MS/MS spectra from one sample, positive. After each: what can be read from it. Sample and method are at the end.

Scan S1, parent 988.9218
265.250[6]
575.465[11]
575.497[36]
576.506[25]
603.532[80] (C39H71O4+)
604.464[5]
604.528[17] (C38H70NO4+)
604.556[17]
687.610[7]
687.644[5]
689.494[5]
689.640[100] (C45H85O4+)
690.624[18]
690.658[40]
691.649[51]
692.657[15] (C44H86NO4+)
715.658[32] (C47H87O4+)
716.654[19] (C46H86NO4+)
Result: The ion is C63H122NO6+. Class: Glycerolipids. Estimated probability 0.99. Eluted at 679 s. CE 20.

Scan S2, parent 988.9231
263.225[7]
337.670[10]
379.392[7] (C26H51O+)
575.505[100] (C37H67O4+)
576.500[23] (C36H66NO4+)
603.536[35] (C39H71O4+)
604.534[19]
687.619[12] (C44H81NO4+•)
689.641[58] (C45H85O4+)
690.630[14]
690.657[13]
691.660[57] (C45H87O4+)
692.662[24]
715.655[45]
716.635[20] (C46H84O5+•)
716.662[20]
717.677[7] (C47H89O4+)
988.923[53] (C63H122NO6+ precursor)
Result: The ion is C63H122NO6+. Class: Glycerolipids. Estimated probability 0.99. Eluted at 681 s. CE 20.

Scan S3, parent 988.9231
263.241[7]
313.292[5]
514.009[6]
575.503[100] (C37H67O4+)
576.507[28]
603.534[52] (C39H71O4+)
604.489[5]
604.542[19] (C39H72O4+•)
689.633[23] (C44H83NO4+•)
689.655[41]
690.632[13]
690.658[20]
691.659[71] (C45H87O4+)
692.659[42] (C44H86NO4+)
693.656[5]
715.661[67] (C47H87O4+)
716.677[41] (C43H90NO6+)
717.655[10]
Result: The ion is C63H122NO6+. Class: Glycerolipids. Estimated probability 0.99. Eluted at 681 s. CE 20.

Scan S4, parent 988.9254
263.235[9]
575.503[91] (C37H67O4+)
576.506[51]
603.510[25]
603.535[31] (C39H71O4+)
604.524[15]
604.554[15] (C35H74NO6+)
687.626[16] (C45H83O4+)
688.608[33]
689.643[41] (C45H85O4+)
690.641[30] (C44H84NO4+)
691.659[100] (C45H87O4+)
692.670[33]
715.660[65] (C47H87O4+)
716.658[23] (C46H86NO4+)
716.697[13]
717.680[16] (C47H89O4+)
988.912[61]
Result: The ion is C63H122NO6+. Class: Glycerolipids. Estimated probability 0.97. Eluted at 681 s. CE 20.

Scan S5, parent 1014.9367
161.110[5]
261.230[5]
453.439[10]
601.522[100] (C39H69O4+)
602.521[31]
603.526[5]
629.572[6] (C38H77O6+)
687.610[11]
687.844[9]
715.661[77] (C47H87O4+)
716.667[21] (C47H88O4+•)
717.667[68] (C46H87NO4+•)
717.703[16]
718.683[21]
718.722[10]
997.889[6]
998.896[20]
1014.928[62]
Result: The ion is best explained as C65H124NO6+. Eluted at 682 s. CE 20.

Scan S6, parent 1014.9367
109.104[4]
263.228[5]
263.241[7]
320.264[7]
601.363[19]
601.516[71] (C39H69O4+)
602.520[35]
629.539[4]
715.657[80] (C47H87O4+)
716.638[8]
716.675[39] (C43H90NO6+)
717.676[100] (C47H89O4+)
718.216[5]
718.663[18]
718.701[22]
729.799[10]
962.309[4]
1014.935[61] (C65H124NO6+ precursor)
Result: The ion is best explained as C65H124NO6+. Eluted at 683 s. CE 20.

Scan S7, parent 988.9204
109.091[26]
263.247[8]
575.502[100] (C37H67O4+)
576.510[39] (C37H68O4+•)
577.498[11]
603.521[20] (C38H69NO4+•)
604.519[11]
687.601[15]
689.643[15] (C45H85O4+)
690.638[8] (C44H84NO4+)
691.662[82] (C45H87O4+)
692.674[33]
693.639[10] (C44H85O5+)
693.678[14]
715.664[99] (C47H87O4+)
716.647[51]
716.683[11]
988.929[75] (C63H122NO6+ precursor)
Result: Lipid: TG 60:2 (C63H118O6, [M+NH4]+). Only the total of carbons and double bonds is known. Eluted at 683 s. CE 20.

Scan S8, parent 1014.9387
123.117[4]
137.127[9]
263.225[5]
263.244[4]
339.290[5] (C21H39O3+)
601.521[100] (C39H69O4+)
602.495[13]
602.523[45]
603.529[7]
687.652[6] (C42H87O6+)
715.664[96] (C47H87O4+)
715.847[8]
716.651[32] (C46H86NO4+)
717.663[77] (C46H87NO4+•)
718.680[32]
718.706[10] (C47H92NO3+)
719.677[16]
1014.939[64] (C65H124NO6+ precursor)
Result: The ion is C65H124NO6+. Class: Glycerolipids. Estimated probability 1.00. Eluted at 684 s. CE 20.

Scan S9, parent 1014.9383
137.133[4]
247.243[4]
263.236[6] (C18H31O+)
265.243[8]
454.434[3]
601.520[83] (C39H69O4+)
602.524[33]
603.522[14]
715.659[59] (C47H87O4+)
716.655[15] (C46H86NO4+)
716.685[8]
717.599[16] (C45H81O6+)
717.672[100] (C47H89O4+)
718.657[24]
718.689[22]
719.726[8] (C48H95O3+)
722.621[8]
1014.947[45] (C65H124NO6+ precursor)
Result: Lipid: TG 62:3 (C65H120O6, [M+NH4]+). Sum composition; the individual chains are not resolved. Eluted at 685 s. CE 20.

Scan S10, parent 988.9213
109.107[6]
245.223[6]
263.240[8]
319.275[6]
575.494[65] (C36H65NO4+•)
575.517[30]
576.510[44] (C37H68O4+•)
577.517[20] (C37H69O4+)
603.539[6]
691.623[9] (C44H83O5+)
691.667[84]
692.658[31] (C44H86NO4+)
715.660[100] (C47H87O4+)
716.343[6]
716.664[43]
717.649[6]
717.680[11] (C47H89O4+)
971.930[10] (C63H121NO5+•)
Result: The ion is C63H122NO6+. Class: Glycerolipids. Estimated probability 0.96. Eluted at 685 s. CE 20.

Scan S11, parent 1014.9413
121.111[2]
177.165[4]
245.226[2]
263.236[5] (C18H31O+)
265.256[3]
339.293[3]
394.296[3]
601.520[100] (C39H69O4+)
602.522[44]
603.519[12] (C38H69NO4+•)
715.651[73] (C46H85NO4+•)
716.651[16] (C46H86NO4+)
716.685[11]
717.677[69] (C47H89O4+)
718.684[55]
719.654[3]
997.948[3]
1014.946[25] (C65H124NO6+ precursor)
Result: The ion is C65H124NO6+. Class: Glycerolipids. Estimated probability 0.98. Eluted at 686 s. CE 20.

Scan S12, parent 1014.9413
137.130[4]
263.231[6]
279.226[6]
453.438[6]
524.998[13]
601.516[95] (C39H69O4+)
602.509[24]
602.545[8]
603.535[5] (C39H71O4+)
715.652[84]
716.661[35]
717.677[100] (C47H89O4+)
718.670[31] (C46H88NO4+)
718.709[11] (C47H92NO3+)
719.595[5]
719.683[9]
742.669[5] (C48H88NO4+)
1014.933[50] (C65H124NO6+ precursor)
Result: The ion is C65H124NO6+. Class: Glycerolipids. Estimated probability 0.98. Eluted at 686 s. CE 20.

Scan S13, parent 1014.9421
109.100[6]
245.227[3]
263.234[5]
291.322[8]
601.519[100] (C39H69O4+)
602.523[33]
602.696[4]
603.519[4]
687.612[3]
715.665[50]
716.657[21] (C46H86NO4+)
716.702[3]
717.672[72] (C47H89O4+)
718.681[37]
719.689[9] (C47H91O4+)
997.933[6]
998.914[4]
1014.945[31] (C65H124NO6+ precursor)
Result: The ion is C65H124NO6+. Class: Glycerolipids. Estimated probability 0.98. Eluted at 686 s. CE 20.

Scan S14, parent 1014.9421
245.221[5]
246.226[5]
263.235[5]
428.139[4]
601.519[100] (C39H69O4+)
602.510[12]
602.534[20] (C35H72NO6+)
603.535[5]
702.003[6]
715.577[4]
715.659[67] (C47H87O4+)
716.659[37] (C46H86NO4+)
716.688[9] (C47H90NO3+)
717.666[32] (C46H87NO4+•)
717.698[26]
718.667[20] (C46H88NO4+)
998.933[6]
1014.947[39] (C65H124NO6+ precursor)
Result: The ion is C65H124NO6+. Class: Glycerolipids. Estimated probability 0.98. Eluted at 686 s. CE 20.

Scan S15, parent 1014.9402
135.119[4]
245.234[4]
601.458[5]
601.518[100] (C39H69O4+)
602.502[14]
602.527[46] (C39H70O4+•)
603.503[4]
715.650[85] (C46H85NO4+•)
716.440[6]
716.651[50]
717.626[13] (C45H83NO5+•)
717.674[92] (C47H89O4+)
717.730[5]
718.666[33]
718.704[16] (C47H92NO3+)
719.673[29]
731.701[5]
997.935[4]
Result: The ion is C65H124NO6+. Class: Glycerolipids. Estimated probability 0.98. Eluted at 688 s. CE 20.

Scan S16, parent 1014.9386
217.157[5]
248.249[5]
265.259[5]
319.264[4]
502.010[5]
601.523[83]
602.522[33]
676.057[4]
715.667[100]
716.658[29] (C46H86NO4+)
716.695[5] (C47H90NO3+)
717.673[91] (C47H89O4+)
718.656[11]
718.694[20]
719.691[8] (C47H91O4+)
997.919[5] (C65H121O6+)
998.936[4]
1014.938[68] (C65H124NO6+ precursor)
Result: The ion is C65H124NO6+. Class: Glycerolipids. Estimated probability 0.98. Eluted at 688 s. CE 20.

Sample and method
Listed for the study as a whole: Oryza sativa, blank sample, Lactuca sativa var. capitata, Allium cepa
Mass spectrometer: Waters Xevo G2 Q-Tof
Run details: organism: Oryza sativa; tissue: caryopsis; cultivar: Tachisuzuka
Dataset: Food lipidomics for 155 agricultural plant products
